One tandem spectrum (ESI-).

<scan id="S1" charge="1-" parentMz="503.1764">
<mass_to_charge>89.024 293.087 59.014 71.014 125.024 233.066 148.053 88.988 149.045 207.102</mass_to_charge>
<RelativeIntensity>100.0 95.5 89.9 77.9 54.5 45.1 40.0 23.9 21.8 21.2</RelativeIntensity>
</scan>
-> Level 3: related to the [M+HCOO]- ion of Neolloydosin, COc1cc(C(C)=O)ccc1OC1OC(COC2OCC(O)C(O)C2O)C(O)C(O)C1O, with +CH2 -O (-1.9793 Da). Ion C22H31O13-, neutral C21H30O11. The scaffold is a hypothesis.
Annotated peaks: 59.014 = C2H3O2-; 71.014 = C3H3O2-; 89.024 = C3H5O3-; 125.024 = C6H5O3-; 148.053 = C9H8O2-•; 149.045 = C5H9O5-; 233.066 = C9H13O7-; 293.087 = C11H17O9-
